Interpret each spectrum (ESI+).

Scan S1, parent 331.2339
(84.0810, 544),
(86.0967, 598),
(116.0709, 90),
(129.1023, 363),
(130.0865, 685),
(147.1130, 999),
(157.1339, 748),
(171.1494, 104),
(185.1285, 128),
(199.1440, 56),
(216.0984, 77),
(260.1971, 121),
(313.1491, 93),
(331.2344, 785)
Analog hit: isoleucylisoleucyllysine | CCC(C)C(N)C(=O)NC(C(=O)NC(CCCCN)C(=O)O)C(C)CC | [M+H]+ | delta -42.0470 | -C3H6. That gives C15H30N4O4 ([M+H]+). The scaffold is a hypothesis. Retention 0.6 min.

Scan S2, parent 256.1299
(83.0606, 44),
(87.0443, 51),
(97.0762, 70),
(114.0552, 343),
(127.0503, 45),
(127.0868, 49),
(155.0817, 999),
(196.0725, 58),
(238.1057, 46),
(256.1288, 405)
The ion is C11H18N3O4+. Likely class: Carboxylic acids and derivatives. Retention 0.6 min.

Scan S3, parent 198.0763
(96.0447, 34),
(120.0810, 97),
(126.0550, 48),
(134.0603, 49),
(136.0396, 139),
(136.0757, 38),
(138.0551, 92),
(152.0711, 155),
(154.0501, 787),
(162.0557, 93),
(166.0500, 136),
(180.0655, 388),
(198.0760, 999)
The ion is C9H12NO4+. Retention 0.6 min.

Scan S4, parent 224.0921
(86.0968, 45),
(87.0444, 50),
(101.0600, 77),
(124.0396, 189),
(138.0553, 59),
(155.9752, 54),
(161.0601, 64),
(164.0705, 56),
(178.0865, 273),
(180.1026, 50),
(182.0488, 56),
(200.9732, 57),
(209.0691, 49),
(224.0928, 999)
The ion is C11H14NO4+. Retention 0.6 min.

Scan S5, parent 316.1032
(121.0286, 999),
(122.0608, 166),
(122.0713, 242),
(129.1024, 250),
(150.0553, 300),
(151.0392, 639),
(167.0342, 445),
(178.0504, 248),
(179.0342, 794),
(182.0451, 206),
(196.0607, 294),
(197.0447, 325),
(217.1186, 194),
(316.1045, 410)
Best ion formula, uncertain: C13H18NO8+. Retention 0.7 min.

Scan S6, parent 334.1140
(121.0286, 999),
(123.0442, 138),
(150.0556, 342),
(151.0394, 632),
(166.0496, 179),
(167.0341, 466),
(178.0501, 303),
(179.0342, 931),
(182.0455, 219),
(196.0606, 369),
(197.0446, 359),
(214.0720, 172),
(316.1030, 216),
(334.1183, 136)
The ion is C13H20NO9+. Retention 0.7 min.
Possible structures (probability): 5-N-Acetyl-9-O-acetyl-2-deoxy-2,3-didehydro-neuraminic acid, CC(=O)NC1C(O)C=C(C(=O)O)OC1C(O)C(O)COC(C)=O as [M+H]+: 0.15; N-Acetyl-9-O-acetylneuraminic acid, CC(=O)NC1C(O)CC(O)(C(=O)O)OC1C(O)C(O)COC(C)=O as [M+H-H2O]+: 0.10; CC(=O)NC1C(O)CC2(OC(C)=O)OC1C(C(O)CO)OC2=O as [M+H]+: 0.05; CC(=O)NC1C(O)CC2(O)OC1C(C(O)COC(C)=O)OC2=O as [M+H]+: 0.03; not listed: 0.67

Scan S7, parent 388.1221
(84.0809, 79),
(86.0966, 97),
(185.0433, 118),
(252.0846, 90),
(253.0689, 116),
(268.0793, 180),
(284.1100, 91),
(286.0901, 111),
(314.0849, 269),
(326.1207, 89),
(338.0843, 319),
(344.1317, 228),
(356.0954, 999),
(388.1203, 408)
Likely formula C14H23NO10 ([M+Na]+, ion C14H23NNaO10+). Likely class: Organooxygen compounds. Retention 0.7 min.
Possible structures for C14H23NO10 [M+Na]+ (probability): N-acetyl-9-O-acetyl-2-O-methyl-alpha-neuraminic acid, COC1(C(=O)O)CC(O)C(NC(C)=O)C(C(O)C(O)COC(C)=O)O1: 0.43; COC1(C(=O)O)CC(O)C(N(C(C)=O)C(C)=O)C(C(O)C(O)CO)O1 (in silico): 0.05; not listed: 0.52

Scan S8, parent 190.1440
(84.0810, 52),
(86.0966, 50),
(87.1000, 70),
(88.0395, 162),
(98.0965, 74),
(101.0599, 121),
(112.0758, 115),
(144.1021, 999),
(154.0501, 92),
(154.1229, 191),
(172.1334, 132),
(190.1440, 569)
Likely formula C9H19NO3 ([M+H]+, ion C9H20NO3+). Likely class: Carboxylic acids and derivatives. Retention 0.7 min.
Possible structures for C9H19NO3 [M+H]+ (probability): CC(C)CC(NC(C)CO)C(=O)O: 0.06; 2-(2-hydroxypropylamino)-4-methylpentanoic acid, CC(C)CC(NCC(C)O)C(=O)O: 0.05; not listed: 0.89

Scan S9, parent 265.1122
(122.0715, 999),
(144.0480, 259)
The ion is C12H17N4OS+. Likely class: Diazines. Retention 0.7 min.

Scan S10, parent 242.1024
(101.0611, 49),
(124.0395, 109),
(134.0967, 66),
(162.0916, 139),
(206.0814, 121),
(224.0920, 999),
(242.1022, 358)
Likely formula C11H15NO5 ([M+H]+, ion C11H16NO5+). Retention 0.8 min.

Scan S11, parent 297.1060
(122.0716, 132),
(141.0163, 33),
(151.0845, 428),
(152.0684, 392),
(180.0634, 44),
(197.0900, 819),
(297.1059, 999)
Likely formula C11H18N2O6 ([M+Na]+, ion C11H18N2NaO6+). Likely class: Carboxylic acids and derivatives. Retention 0.8 min.

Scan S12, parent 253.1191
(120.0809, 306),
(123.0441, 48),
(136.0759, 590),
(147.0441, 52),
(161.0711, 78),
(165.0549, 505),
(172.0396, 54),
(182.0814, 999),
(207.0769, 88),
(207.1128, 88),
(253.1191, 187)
Likely formula C12H16N2O4 ([M+H]+, ion C12H17N2O4+). Likely class: Carboxylic acids and derivatives. Retention 0.8 min.
Possible structures for C12H16N2O4 [M+H]+ (probability): CC(N)C(=O)NC(Cc1ccc(O)cc1)C(=O)O: 0.50; CNCC(=O)NC(Cc1ccc(O)cc1)C(=O)O: 0.03; not listed: 0.47

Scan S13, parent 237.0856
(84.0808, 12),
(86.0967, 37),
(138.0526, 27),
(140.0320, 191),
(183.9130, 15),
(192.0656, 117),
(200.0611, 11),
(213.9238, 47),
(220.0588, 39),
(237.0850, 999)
Likely formula C9H14N2O4 ([M+Na]+, ion C9H14N2NaO4+). Likely class: Carboxylic acids and derivatives. Retention 0.9 min.
Possible structures for C9H14N2O4 [M+Na]+ (probability): 1-(2-acetamidoacetyl)pyrrolidine-2-carboxylic acid, CC(=O)NCC(=O)N1CCCC1C(=O)O: 0.18; NC(=O)CCC(=O)N1CCCC1C(=O)O (in silico): 0.14; CC(C(N)=O)C(=O)N1CCCC1C(=O)O: 0.03; not listed: 0.65

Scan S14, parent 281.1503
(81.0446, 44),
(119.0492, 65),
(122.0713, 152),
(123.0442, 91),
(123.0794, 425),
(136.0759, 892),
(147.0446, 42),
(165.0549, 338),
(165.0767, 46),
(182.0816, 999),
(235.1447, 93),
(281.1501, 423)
Likely formula C14H20N2O4 ([M+H]+, ion C14H21N2O4+). Likely class: Carboxylic acids and derivatives. Retention 1.2 min.
Possible structures for C14H20N2O4 [M+H]+ (probability): 2-(5-aminopentanoylamino)-3-(4-hydroxyphenyl)propanoic acid, NCCCCC(=O)NC(Cc1ccc(O)cc1)C(=O)O: 0.07; Val-Tyr, CC(C)C(N)C(=O)NC(Cc1ccc(O)cc1)C(=O)O: 0.06; not listed: 0.87

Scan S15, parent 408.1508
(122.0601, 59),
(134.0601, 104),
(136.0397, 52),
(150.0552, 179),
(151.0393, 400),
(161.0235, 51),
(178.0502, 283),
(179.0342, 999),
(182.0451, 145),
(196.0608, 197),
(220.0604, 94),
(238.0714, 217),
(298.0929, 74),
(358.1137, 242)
The ion is C16H26NO11+. Likely class: Organooxygen compounds. Retention 2.0 min.

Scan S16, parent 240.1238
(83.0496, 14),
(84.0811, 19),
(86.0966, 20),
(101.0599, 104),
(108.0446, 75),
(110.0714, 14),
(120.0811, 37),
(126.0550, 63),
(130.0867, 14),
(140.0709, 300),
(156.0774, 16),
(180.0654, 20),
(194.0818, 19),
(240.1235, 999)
The ion is C12H18NO4+. Retention 2.1 min.

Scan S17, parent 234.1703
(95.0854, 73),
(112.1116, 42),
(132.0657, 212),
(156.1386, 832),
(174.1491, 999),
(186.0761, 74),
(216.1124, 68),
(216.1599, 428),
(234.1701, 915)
Likely formula C11H23NO4 ([M+H]+, ion C11H24NO4+). Retention 2.1 min.
Possible structures for C11H23NO4 [M+H]+ (probability): CCCCCC(O)C(CC(=O)O)NCCO (in silico): 0.10; not listed: 0.90

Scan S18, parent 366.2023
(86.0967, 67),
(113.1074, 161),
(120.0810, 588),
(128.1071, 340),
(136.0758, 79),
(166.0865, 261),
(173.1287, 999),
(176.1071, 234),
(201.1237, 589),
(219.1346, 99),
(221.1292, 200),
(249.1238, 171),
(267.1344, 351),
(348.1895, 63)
Likely formula C18H27N3O5 ([M+H]+, ion C18H28N3O5+). Likely class: Polypeptides. Retention 2.2 min.
Possible structures for C18H27N3O5 [M+H]+ (probability): Val-Thr-Phe, CC(C)C(N)C(=O)NC(C(=O)NC(Cc1ccccc1)C(=O)O)C(C)O: 0.44; not listed: 0.56

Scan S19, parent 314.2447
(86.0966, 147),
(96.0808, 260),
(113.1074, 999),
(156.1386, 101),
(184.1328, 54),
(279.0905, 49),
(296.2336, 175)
Best ion formula, uncertain: C16H32N3O3+. Retention 2.2 min.

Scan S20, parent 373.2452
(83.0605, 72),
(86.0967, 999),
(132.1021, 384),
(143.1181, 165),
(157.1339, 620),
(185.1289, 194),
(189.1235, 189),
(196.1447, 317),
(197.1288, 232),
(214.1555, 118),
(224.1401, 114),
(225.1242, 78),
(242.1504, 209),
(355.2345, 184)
Likely formula C17H32N4O5 ([M+H]+, ion C17H33N4O5+). Retention 2.2 min.

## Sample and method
Organism or sample type: Mus musculus
Acquired on: Q Exactive
Preparation in this study: Fecal extracts analysed by untargeted LC-MS/MS on a Q Exactive.
Sample: material: feces; medium: normal chow diet; treatment: BSH active (BSH+)
Data set: BSH diet mouse fecal QE
Keywords: bile, bile salt hydrolase, diet, fecal
